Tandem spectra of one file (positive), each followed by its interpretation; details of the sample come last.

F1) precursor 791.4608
(86.0967 m/z, 10) "C5H12N+"; (91.9037 m/z, 4); (105.0701 m/z, 8) "C8H9+"; (120.0810 m/z, 100) "C8H10N+"; (149.0964 m/z, 5) "C10H13O+"
(188.1436 m/z, 60) "C13H18N+"; (216.1396 m/z, 6) "C14H18NO+"; (234.1127 m/z, 7) "C13H16NO3+"; (234.1496 m/z, 10) "C14H20NO2+"; (252.1961 m/z, 9) "C15H26NO2+"
(270.2065 m/z, 16) "C15H28NO3+"; (274.1820 m/z, 4); (302.1758 m/z, 12) "C18H24NO3+"; (319.2022 m/z, 33) "C18H27N2O3+"; (343.1957 m/z, 8)
(347.1971 m/z, 5) "C19H27N2O4+"; (387.2652 m/z, 12) "C23H35N2O3+"; (415.2583 m/z, 10) "C24H35N2O4+"; (417.2765 m/z, 17) "C24H37N2O4+"; (485.3367 m/z, 6) "C29H45N2O4+"
(513.3306 m/z, 4); (763.4615 m/z, 25)
Ion C44H63N4O9+, likely [M+H]+ of C44H62N4O9; structure open. Elutes at 354 s.

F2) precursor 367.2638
(81.0701 m/z, 38) "C6H9+"; (93.0700 m/z, 59) "C7H9+"; (95.0493 m/z, 33) "C6H7O+"; (95.0856 m/z, 65) "C7H11+"; (105.0701 m/z, 64) "C8H9+"
(107.0857 m/z, 68) "C8H11+"; (109.1013 m/z, 54) "C8H13+"; (119.0857 m/z, 100) "C9H11+"; (121.1013 m/z, 58) "C9H13+"; (131.0857 m/z, 60) "C10H11+"
(133.1013 m/z, 69) "C10H13+"; (135.1169 m/z, 29) "C10H15+"; (143.0857 m/z, 42) "C11H11+"; (145.1013 m/z, 80) "C11H13+"; (157.1014 m/z, 70) "C12H13+"
(159.1171 m/z, 58) "C12H15+"; (161.0963 m/z, 71) "C11H13O+"; (171.1171 m/z, 37) "C13H15+"; (173.1327 m/z, 39) "C13H17+"; (175.1484 m/z, 31) "C13H19+"
(183.1171 m/z, 29) "C14H15+"; (209.1329 m/z, 32) "C16H17+"
The ion is C25H35O2+. Elutes at 356 s.
Candidates, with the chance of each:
0.19 CC(C=O)=CC=CC=C(C)C=CC=C(C)C=CC1C(C)=CC(O)CC1(C)C as [M+H]+
0.08 CC(C=O)=CC=CC=C(C)C=CC=C(C)C=CC1(O)C(C)(C)CCCC1(C)O as [M+H-H2O]+
0.73 something else

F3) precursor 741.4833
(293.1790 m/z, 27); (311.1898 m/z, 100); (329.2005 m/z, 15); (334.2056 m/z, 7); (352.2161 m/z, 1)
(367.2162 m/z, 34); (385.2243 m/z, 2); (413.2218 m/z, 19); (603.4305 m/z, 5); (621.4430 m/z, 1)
No annotation. Elutes at 357 s.

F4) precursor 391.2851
(81.0703 m/z, 9) "C6H9+"; (93.0701 m/z, 6) "C7H9+"; (95.0857 m/z, 7) "C7H11+"; (105.0700 m/z, 6) "C8H9+"; (107.0857 m/z, 8) "C8H11+"
(117.0700 m/z, 6) "C9H9+"; (119.0856 m/z, 8) "C9H11+"; (121.1013 m/z, 7) "C9H13+"; (131.0855 m/z, 12) "C10H11+"; (133.1014 m/z, 7) "C10H13+"
(135.1172 m/z, 6) "C10H15+"; (145.1013 m/z, 12) "C11H13+"; (147.1172 m/z, 5) "C11H15+"; (149.0236 m/z, 100) "C8H5O3+"; (159.1171 m/z, 9) "C12H15+"
(167.0345 m/z, 11) "C8H7O4+"; (173.1328 m/z, 6) "C13H17+"; (201.1632 m/z, 6) "C15H21+"; (215.1803 m/z, 5) "C16H23+"; (281.2270 m/z, 8) "C21H29+"
(299.2377 m/z, 17) "C21H31O+ (C3H8O3 lost)"; (391.2831 m/z, 32) "C24H39O4+ precursor"
The ion is C24H39O4+. Elutes at 359 s.

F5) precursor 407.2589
(93.0700 m/z, 10) "C7H9+"; (95.0492 m/z, 7) "C6H7O+"; (95.0855 m/z, 10) "C7H11+"; (105.0703 m/z, 9) "C8H9+"; (119.0857 m/z, 13) "C9H11+"
(121.0650 m/z, 9) "C8H9O+"; (121.1013 m/z, 20) "C9H13+"; (133.0650 m/z, 100) "C9H9O+"; (137.0964 m/z, 12) "C9H13O+"; (139.1120 m/z, 8) "C9H15O+"
(145.1012 m/z, 10) "C11H13+"; (157.1012 m/z, 14) "C12H13+"; (159.0809 m/z, 13) "C11H11O+"; (159.1167 m/z, 8) "C12H15+"; (161.0956 m/z, 7) "C11H13O+"
(167.1069 m/z, 7) "C10H15O2+"; (171.1169 m/z, 6) "C13H15+"; (185.0970 m/z, 6) "C13H13O+"; (185.1327 m/z, 9) "C14H17+"; (199.1115 m/z, 7) "C14H15O+"
(203.1436 m/z, 31) "C14H19O+"; (225.1284 m/z, 6) "C16H17O+"
The ion is C27H35O3+. Class: Prenol lipids. Elutes at 359 s.

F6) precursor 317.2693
(81.0701 m/z, 55) "C6H9+"; (83.0859 m/z, 39) "C6H11+"; (85.1014 m/z, 44) "C6H13+"; (95.0857 m/z, 88) "C7H11+"; (97.1012 m/z, 32) "C7H13+"
(109.1014 m/z, 49) "C8H13+"; (111.1171 m/z, 24) "C8H15+"; (122.8769 m/z, 5); (123.1169 m/z, 30) "C9H15+"; (125.1328 m/z, 9) "C9H17+"
(135.1176 m/z, 5) "C10H15+"; (136.1224 m/z, 6); (137.1329 m/z, 20) "C10H17+"; (151.1482 m/z, 7) "C11H19+"; (207.8482 m/z, 5)
(220.1281 m/z, 4); (225.2213 m/z, 11) "C15H29O+ (C3H8O3 lost)"; (243.2321 m/z, 11) "C15H31O2+ (C3H6O2 lost)"; (299.2584 m/z, 100) "C18H35O3+ (H2O lost)"; (304.3381 m/z, 5)
Lipid MG 15:0 (C18H36O4, [M+H]+); chains and positions are not fixed. Elutes at 363 s.

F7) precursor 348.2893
(82.9450 m/z, 5); (91.0546 m/z, 3) "C7H7+"; (94.0143 m/z, 3); (105.0687 m/z, 3); (121.0650 m/z, 42) "C8H9O+"
(138.0914 m/z, 15) "C8H12NO+"; (212.2366 m/z, 4) "C14H30N+"; (309.1716 m/z, 3); (345.2020 m/z, 3); (348.2884 m/z, 100) "C22H38NO2+ precursor"
The ion is C22H38NO2+. Elutes at 364 s.

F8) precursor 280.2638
(81.0702 m/z, 81) "C6H9+"; (83.0858 m/z, 57) "C6H11+"; (93.0701 m/z, 22) "C7H9+"; (95.0857 m/z, 94) "C7H11+"; (97.1014 m/z, 46) "C7H13+"
(107.0857 m/z, 23) "C8H11+"; (109.1014 m/z, 74) "C8H13+"; (114.0916 m/z, 19) "C6H12NO+"; (119.0857 m/z, 19) "C9H11+"; (121.1014 m/z, 32) "C9H13+"
(123.1170 m/z, 40) "C9H15+"; (133.1014 m/z, 36) "C10H13+"; (135.1171 m/z, 26) "C10H15+"; (147.1171 m/z, 25) "C11H15+"; (149.1327 m/z, 26) "C11H17+"
(161.1328 m/z, 27); (163.1482 m/z, 20) "C12H19+"; (165.1639 m/z, 18) "C12H21+"; (175.1486 m/z, 20); (245.2270 m/z, 74) "C18H29+ (H2O + NH3 lost)"
(263.2374 m/z, 100) "C18H31O+ (NH3 lost)"; (280.2641 m/z, 78) "C18H34NO+ precursor"
The ion is C18H34NO+. Class: Fatty Acyls. Elutes at 365 s.

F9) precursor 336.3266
(81.0702 m/z, 90) "C6H9+"; (83.0858 m/z, 59) "C6H11+"; (93.0700 m/z, 21) "C7H9+"; (95.0857 m/z, 100) "C7H11+"; (97.1013 m/z, 52) "C7H13+"
(100.0759 m/z, 17) "C5H10NO+"; (107.0857 m/z, 21) "C8H11+"; (109.1014 m/z, 68) "C8H13+"; (111.1170 m/z, 20) "C8H15+"; (114.0915 m/z, 15) "C6H12NO+"
(119.0857 m/z, 20) "C9H11+"; (121.1014 m/z, 34) "C9H13+"; (123.1169 m/z, 40) "C9H15+"; (133.1014 m/z, 26) "C10H13+"; (135.1169 m/z, 27) "C10H15+"
(147.1170 m/z, 22) "C11H15+"; (149.1328 m/z, 18) "C11H17+"; (161.1328 m/z, 18) "C12H17+"; (175.1484 m/z, 15) "C13H19+"; (301.2892 m/z, 46) "C22H37+ (H2O + NH3 lost)"
(319.3000 m/z, 73) "C22H39O+ (NH3 lost)"; (336.3267 m/z, 35) "C22H42NO+ precursor"
Ion C22H42NO+, likely [M+H]+ of C22H41NO; structure open. Elutes at 367 s.

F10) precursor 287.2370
(95.0858 m/z, 6) "C7H11+"; (105.0701 m/z, 20) "C8H9+"; (117.0700 m/z, 8) "C9H9+"; (119.0855 m/z, 8) "C9H11+"; (121.1014 m/z, 8) "C9H13+"
(129.0699 m/z, 7) "C10H9+"; (131.0858 m/z, 18) "C10H11+"; (133.1013 m/z, 9) "C10H13+"; (135.1166 m/z, 8) "C10H15+"; (143.0859 m/z, 6) "C11H11+"
(145.1015 m/z, 10) "C11H13+"; (157.1015 m/z, 11) "C12H13+"; (161.0960 m/z, 7) "C11H13O+"; (171.1172 m/z, 15) "C13H15+"; (185.1328 m/z, 8) "C14H17+"
(187.1481 m/z, 8) "C14H19+"; (189.1637 m/z, 7) "C14H21+ (C6H10O lost)"; (191.1435 m/z, 15) "C13H19O+ (C7H12 lost)"; (199.1487 m/z, 6) "C15H19+ (C5H12O lost)"; (203.1799 m/z, 24) "C15H23+ (C5H8O lost)"
(269.2266 m/z, 46) "C20H29+ (H2O lost)"; (287.2377 m/z, 100) "C20H31O+ precursor"
The ion is C20H31O+. Elutes at 370 s.

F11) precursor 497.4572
(79.0546 m/z, 13) "C6H7+"; (81.0702 m/z, 72) "C6H9+"; (83.0858 m/z, 23) "C6H11+"; (93.0701 m/z, 25) "C7H9+"; (95.0857 m/z, 100) "C7H11+"
(97.1014 m/z, 21) "C7H13+"; (107.0856 m/z, 20) "C8H11+"; (109.1014 m/z, 58) "C8H13+"; (111.1171 m/z, 10) "C8H15+"; (121.1014 m/z, 69) "C9H13+"
(123.1170 m/z, 28) "C9H15+"; (135.1171 m/z, 39) "C10H15+"; (137.1326 m/z, 15) "C10H17+"; (149.1328 m/z, 17) "C11H17+"; (151.1485 m/z, 13) "C11H19+"
(177.1638 m/z, 9) "C13H21+"; (191.1796 m/z, 10) "C14H23+"; (219.2105 m/z, 12) "C16H27+"; (425.4150 m/z, 17) "C31H53+ (H8O4 lost)"; (443.4254 m/z, 81) "C31H55O+ (3 H2O lost)"
(461.4363 m/z, 56) "C31H57O2+ (2 H2O lost)"; (479.4474 m/z, 15) "C31H59O3+ (H2O lost)"
The ion is C31H61O4+. Elutes at 372 s.

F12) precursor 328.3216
(83.0858 m/z, 9) "C6H11+"; (83.9175 m/z, 2); (85.1013 m/z, 2); (86.0967 m/z, 11) "C5H12N+"; (91.9037 m/z, 3)
(97.1015 m/z, 10) "C7H13+"; (111.1169 m/z, 8) "C8H15+"; (128.1075 m/z, 4) "C7H14NO+"; (182.0195 m/z, 2); (268.3005 m/z, 100) "C18H38N+ (C2H4O2 lost)"
(310.3115 m/z, 36) "C20H40NO+ (H2O lost)"; (310.3456 m/z, 2); (328.3223 m/z, 5) "C20H42NO2+ precursor"
Ion C20H42NO2+, likely [M+H]+ of C20H41NO2; structure open. Elutes at 373 s.
Candidates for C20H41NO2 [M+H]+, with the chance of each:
0.10 N-[(2S,3R)-3-hydroxyoctadecan-2-yl]acetamide, CCCCCCCCCCCCCCCC(O)C(C)NC(C)=O
0.07 N-(18-hydroxyoctadecyl)acetamide, CC(=O)NCCCCCCCCCCCCCCCCCCO
0.04 NAE 18:0, CCCCCCCCCCCCCCCCCC(=O)NCCO
0.79 something else

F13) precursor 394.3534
(81.0701 m/z, 4) "C6H9+"; (85.1015 m/z, 3); (87.0442 m/z, 3); (89.0599 m/z, 86); (95.0857 m/z, 6) "C7H11+"
(105.0700 m/z, 3); (107.0704 m/z, 9) "C4H11O3+"; (109.1015 m/z, 3); (113.0958 m/z, 3); (119.0856 m/z, 3)
(131.0014 m/z, 3); (133.0861 m/z, 43); (149.0122 m/z, 4); (151.0965 m/z, 8) "C6H15O4+"; (157.1002 m/z, 3)
(177.1127 m/z, 10); (195.1230 m/z, 100) "C8H19O5+"; (197.1203 m/z, 5); (319.1958 m/z, 6); (337.2049 m/z, 5)
(374.2584 m/z, 23); (377.3279 m/z, 5) "C21H45O5+ (NH3 lost)"
Ion C21H48NO5+, likely [M+NH4]+ of C21H44O5; structure open. Elutes at 373 s.
Candidates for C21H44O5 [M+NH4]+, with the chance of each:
0.13 2-[2-[2-(2-tridecoxyethoxy)ethoxy]ethoxy]ethanol, CCCCCCCCCCCCCOCCOCCOCCOCCO
0.06 2-[2-[2-(2-tridecan-7-yloxyethoxy)ethoxy]ethoxy]ethanol, CCCCCCC(CCCCCC)OCCOCCOCCOCCO
0.04 CCCCCCCCCCCC(C)OCCOCCOCCOCCO (in silico)
0.77 something else

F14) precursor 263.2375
(79.0545 m/z, 15) "C6H7+"; (81.0702 m/z, 96) "C6H9+"; (83.0857 m/z, 17) "C6H11+"; (93.0702 m/z, 17) "C7H9+"; (95.0857 m/z, 88) "C7H11+"
(97.1014 m/z, 13) "C7H13+"; (107.0858 m/z, 15) "C8H11+"; (109.1014 m/z, 55) "C8H13+"; (119.0858 m/z, 14) "C9H11+"; (121.1013 m/z, 26) "C9H13+"
(123.1170 m/z, 29) "C9H15+"; (133.1015 m/z, 21) "C10H13+"; (135.1170 m/z, 15) "C10H15+"; (147.1171 m/z, 16) "C11H15+"; (149.1328 m/z, 15) "C11H17+"
(151.1485 m/z, 14) "C11H19+"; (161.1330 m/z, 24) "C12H17+"; (163.1484 m/z, 14) "C12H19+"; (165.1641 m/z, 16) "C12H21+ (C6H10O lost)"; (175.1486 m/z, 19) "C13H19+ (C5H12O lost)"
(245.2268 m/z, 59) "C18H29+ (H2O lost)"; (263.2373 m/z, 100) "C18H31O+ precursor"
The ion is C18H31O+. Class: Fatty Acyls. Elutes at 374 s.

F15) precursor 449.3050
(81.0702 m/z, 39) "C6H9+"; (91.0544 m/z, 33) "C7H7+"; (93.0701 m/z, 69) "C7H9+"; (95.0856 m/z, 44) "C7H11+"; (105.0701 m/z, 75) "C8H9+"
(107.0857 m/z, 74) "C8H11+"; (109.1013 m/z, 50) "C8H13+"; (119.0857 m/z, 100) "C9H11+"; (121.1013 m/z, 65) "C9H13+"; (131.0856 m/z, 78) "C10H11+"
(133.1013 m/z, 82) "C10H13+"; (143.0858 m/z, 45) "C11H11+"; (145.1015 m/z, 80) "C11H13+"; (147.1169 m/z, 34) "C11H15+"; (149.0965 m/z, 38)
(157.1015 m/z, 66) "C12H13+"; (159.1171 m/z, 45) "C12H15+"; (161.0964 m/z, 45) "C11H13O+"; (171.1173 m/z, 41) "C13H15+"; (173.1328 m/z, 50) "C13H17+"
(185.1329 m/z, 33) "C14H17+"; (209.1328 m/z, 37) "C16H17+"
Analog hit: cholic acid | CC(CCC(=O)O)C1CCC2C3C(O)CC4CC(O)CCC4(C)C3CC(O)C12C | [M+H-2H2O]+ | delta +76.0313 | +C6H4. (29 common, 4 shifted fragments) That gives C30H41O3+. The link is tentative. Elutes at 376 s.

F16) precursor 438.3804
(85.1015 m/z, 15) "C6H13+"; (89.0599 m/z, 100); (97.1016 m/z, 4); (107.0707 m/z, 4); (127.9427 m/z, 3)
(133.0861 m/z, 56); (149.0241 m/z, 5); (175.0110 m/z, 3); (177.1125 m/z, 11); (195.1233 m/z, 4)
(223.0568 m/z, 3); (239.1498 m/z, 24) "C10H23O6+"; (315.2909 m/z, 5); (421.3541 m/z, 24) "C23H49O6+ (NH3 lost)"; (424.2209 m/z, 3)
Ion C23H52NO6+, likely [M+NH4]+ of C23H48O6; structure open. Elutes at 381 s.
Candidates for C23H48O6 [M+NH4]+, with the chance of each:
0.30 2-[2-[2-[2-(2-tridecoxyethoxy)ethoxy]ethoxy]ethoxy]ethanol, CCCCCCCCCCCCCOCCOCCOCCOCCOCCO
0.70 something else

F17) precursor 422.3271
(79.0545 m/z, 48) "C6H7+"; (81.0702 m/z, 92) "C6H9+"; (91.0544 m/z, 76) "C7H7+"; (93.0700 m/z, 70) "C7H9+"; (95.0857 m/z, 86) "C7H11+"
(105.0700 m/z, 62) "C8H9+"; (107.0857 m/z, 75) "C8H11+"; (109.1013 m/z, 34) "C8H13+"; (117.0701 m/z, 60) "C9H9+"; (119.0859 m/z, 82) "C9H11+"
(121.1013 m/z, 72) "C9H13+"; (131.0856 m/z, 100) "C10H11+"; (133.1013 m/z, 72) "C10H13+"; (135.1172 m/z, 44) "C10H15+"; (145.1015 m/z, 73) "C11H13+"
(147.1169 m/z, 38) "C11H15+"; (159.1173 m/z, 69) "C12H15+"; (161.1326 m/z, 46) "C12H17+"; (171.1169 m/z, 33) "C13H15+"; (173.1328 m/z, 58) "C13H17+"
(201.1640 m/z, 34) "C15H21+"; (313.2534 m/z, 50) "C22H33O+"
Ion C25H44NO4+, likely [M+NH4]+ of C25H40O4; structure open. Elutes at 382 s.

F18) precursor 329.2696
(81.0702 m/z, 46) "C6H9+"; (83.0858 m/z, 93) "C6H11+"; (85.1015 m/z, 22) "C6H13+"; (93.0698 m/z, 24) "C7H9+"; (95.0857 m/z, 48) "C7H11+"
(97.0651 m/z, 22) "C6H9O+"; (97.1013 m/z, 100) "C7H13+"; (107.0857 m/z, 40) "C8H11+"; (109.1011 m/z, 27) "C8H13+"; (111.0807 m/z, 12) "C7H11O+"
(111.1171 m/z, 37) "C8H15+"; (121.1013 m/z, 78) "C9H13+"; (123.1171 m/z, 26) "C9H15+"; (135.1170 m/z, 70) "C10H15+"; (137.1326 m/z, 17) "C10H17+"
(139.1117 m/z, 15) "C9H15O+"; (149.1327 m/z, 44) "C11H17+"; (153.1273 m/z, 11) "C10H17O+"; (163.1484 m/z, 22) "C12H19+"; (219.2107 m/z, 69) "C16H27+"
(237.2219 m/z, 44) "C16H29O+ (C3H8O3 lost)"; (311.2581 m/z, 68) "C19H35O3+ (H2O lost)"
Ion C19H37O4+, likely [M+H]+ of C19H36O4; structure open. Class: Glycerolipids. Elutes at 383 s.

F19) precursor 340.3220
(81.0702 m/z, 69) "C6H9+"; (83.0858 m/z, 79) "C6H11+"; (95.0857 m/z, 58) "C7H11+"; (97.1014 m/z, 100) "C7H13+"; (109.1013 m/z, 50) "C8H13+"
(111.0806 m/z, 15) "C7H11O+"; (111.1170 m/z, 63) "C8H15+"; (121.1013 m/z, 16) "C9H13+"; (123.1171 m/z, 29) "C9H15+"; (125.1329 m/z, 23) "C9H17+"
(133.1015 m/z, 17) "C10H13+"; (135.1171 m/z, 19) "C10H15+"; (137.1329 m/z, 14) "C10H17+"; (141.1275 m/z, 36) "C9H17O+"; (147.1170 m/z, 20) "C11H15+"
(149.1329 m/z, 17) "C11H17+"; (161.1326 m/z, 19) "C12H17+"; (287.2727 m/z, 24) "C21H35+ (2 H2O + NH3 lost)"; (295.3011 m/z, 21) "C20H39O+ (CH3NO lost)"; (305.2847 m/z, 42) "C21H37O+ (H2O + NH3 lost)"
(323.2932 m/z, 23); (340.3217 m/z, 55) "C21H42NO2+ precursor"
The ion is C21H42NO2+. Elutes at 385 s.

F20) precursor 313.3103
(79.0547 m/z, 6) "C6H7+"; (81.0702 m/z, 95) "C6H9+"; (83.0859 m/z, 44) "C6H11+"; (85.0652 m/z, 6) "C5H9O+"; (85.1014 m/z, 16) "C6H13+"
(95.0857 m/z, 100) "C7H11+"; (97.1013 m/z, 48) "C7H13+"; (99.0806 m/z, 10) "C6H11O+"; (109.1014 m/z, 57) "C8H13+"; (111.1170 m/z, 29) "C8H15+"
(123.1170 m/z, 32) "C9H15+"; (125.1328 m/z, 11) "C9H17+"; (137.1325 m/z, 11) "C10H17+"; (139.1486 m/z, 6) "C10H19+"; (151.1486 m/z, 9) "C11H19+"
(192.9130 m/z, 6); (220.9070 m/z, 4); (232.2081 m/z, 4); (248.9011 m/z, 14); (266.9113 m/z, 11)
(277.2896 m/z, 10) "C20H37+ (2 H2O lost)"; (295.2991 m/z, 7) "C20H39O+ (H2O lost)"
Ion C20H41O2+, likely [M+H]+ of C20H40O2; structure open. Elutes at 387 s.

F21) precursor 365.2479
(81.0702 m/z, 12) "C6H9+"; (93.0702 m/z, 17) "C7H9+"; (95.0857 m/z, 25) "C7H11+"; (105.0701 m/z, 17) "C8H9+"; (107.0856 m/z, 18) "C8H11+"
(109.1013 m/z, 17) "C8H13+"; (119.0857 m/z, 28) "C9H11+"; (121.1013 m/z, 20) "C9H13+"; (131.0856 m/z, 13) "C10H11+"; (133.0650 m/z, 100) "C9H9O+"
(133.1013 m/z, 14) "C10H13+"; (137.0965 m/z, 22) "C9H13O+"; (139.1120 m/z, 22) "C9H15O+"; (143.0855 m/z, 17) "C11H11+"; (145.1013 m/z, 22) "C11H13+"
(147.0807 m/z, 13) "C10H11O+"; (147.1172 m/z, 16) "C11H15+"; (157.1015 m/z, 25) "C12H13+"; (161.0964 m/z, 28) "C11H13O+"; (171.1173 m/z, 15) "C13H15+"
(185.1322 m/z, 13) "C14H17+"; (203.1435 m/z, 53) "C14H19O+"
Ion C25H33O2+, likely [M+H]+ of C25H32O2; structure open. Class: Prenol lipids. Elutes at 387 s.
Candidates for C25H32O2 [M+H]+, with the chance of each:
0.09 CC(C=O)=CC=CC=C(C)C=CC=C(C)C=CC1=C(C)C(=O)CCC1(C)C (in silico)
0.04 CC(C=CC1=C(O)CCCC1(C)C)=CC=CC(C)=Cc1ccc(O)c(C)c1
0.87 something else

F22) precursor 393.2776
(81.0701 m/z, 44) "C6H9+"; (91.0543 m/z, 26) "C7H7+"; (93.0701 m/z, 76) "C7H9+"; (95.0493 m/z, 50) "C6H7O+"; (95.0858 m/z, 57) "C7H11+"
(105.0700 m/z, 73) "C8H9+"; (107.0856 m/z, 62) "C8H11+"; (109.1015 m/z, 33) "C8H13+"; (119.0856 m/z, 100) "C9H11+"; (121.1015 m/z, 42) "C9H13+"
(131.0856 m/z, 39) "C10H11+"; (133.1013 m/z, 67) "C10H13+"; (135.1170 m/z, 34) "C10H15+"; (143.0855 m/z, 30) "C11H11+"; (145.1014 m/z, 90) "C11H13+"
(147.1169 m/z, 35) "C11H15+"; (157.1013 m/z, 64) "C12H13+"; (159.1172 m/z, 68) "C12H15+"; (161.0964 m/z, 25) "C11H13O+"; (171.1171 m/z, 39) "C13H15+"
(173.1328 m/z, 31) "C13H17+"; (183.1170 m/z, 25) "C14H15+"
Ion C27H37O2+, likely [M+H]+ of C27H36O2; structure open. Class: Prenol lipids. Elutes at 388 s.
Candidates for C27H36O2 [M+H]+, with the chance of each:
0.34 3-hydroxy-10'-apo-alpha-carotenal, CC(C=CC=O)=CC=CC=C(C)C=CC=C(C)C=CC1C(C)=CC(O)CC1(C)C
0.66 something else

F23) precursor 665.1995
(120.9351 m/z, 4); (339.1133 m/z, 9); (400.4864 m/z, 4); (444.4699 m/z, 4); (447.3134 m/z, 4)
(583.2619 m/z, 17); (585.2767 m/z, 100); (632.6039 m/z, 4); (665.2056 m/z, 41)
Unassigned. Elutes at 391 s.

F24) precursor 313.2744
(81.0702 m/z, 13) "C6H9+"; (83.0858 m/z, 13) "C6H11+"; (85.1014 m/z, 23) "C6H13+"; (89.0599 m/z, 4); (93.0701 m/z, 1)
(95.0857 m/z, 23) "C7H11+"; (97.1013 m/z, 8) "C7H13+"; (99.1173 m/z, 1) "C7H15+"; (103.0755 m/z, 3) "C5H11O2+"; (109.1014 m/z, 12) "C8H13+"
(111.1170 m/z, 2) "C8H15+"; (117.0912 m/z, 1) "C6H13O2+"; (121.1015 m/z, 1) "C9H13+"; (123.1169 m/z, 6) "C9H15+"; (125.1322 m/z, 1)
(137.1325 m/z, 2) "C10H17+"; (151.1483 m/z, 1); (239.2372 m/z, 4) "C16H31O+ (C3H6O2 lost)"; (248.9012 m/z, 2); (257.2477 m/z, 7) "C16H33O2+ (C3H4O lost)"
(266.9114 m/z, 1); (313.2744 m/z, 100) "C19H37O3+ precursor"
The ion is C19H37O3+. Class: Glycerolipids. Elutes at 394 s.

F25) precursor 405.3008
(81.0702 m/z, 21) "C6H9+"; (91.0543 m/z, 19) "C7H7+"; (93.0700 m/z, 19) "C7H9+"; (95.0856 m/z, 21) "C7H11+"; (105.0701 m/z, 17) "C8H9+"
(117.0701 m/z, 13) "C9H9+"; (119.0858 m/z, 20) "C9H11+"; (121.1013 m/z, 19) "C9H13+"; (131.0858 m/z, 30) "C10H11+"; (133.1012 m/z, 21) "C10H13+"
(145.1013 m/z, 25) "C11H13+"; (147.1167 m/z, 13) "C11H15+"; (159.1171 m/z, 16) "C12H15+"; (169.1014 m/z, 19) "C13H13+"; (183.1172 m/z, 21) "C14H15+"
(211.1488 m/z, 16) "C16H19+"; (229.1956 m/z, 18) "C17H25+"; (271.2426 m/z, 36) "C20H31+"; (285.2584 m/z, 15) "C21H33+"; (295.2426 m/z, 69) "C22H31+"
(313.2530 m/z, 100) "C22H33O+ (C3H8O3 lost)"; (405.3008 m/z, 68) "C25H41O4+ precursor"
The ion is C25H41O4+. Elutes at 398 s.

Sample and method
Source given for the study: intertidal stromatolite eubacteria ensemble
Mass spectrometer: Q Exactive
Preparation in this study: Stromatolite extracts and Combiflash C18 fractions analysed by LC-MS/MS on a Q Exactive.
Run details: setting: intertidal pool
Dataset: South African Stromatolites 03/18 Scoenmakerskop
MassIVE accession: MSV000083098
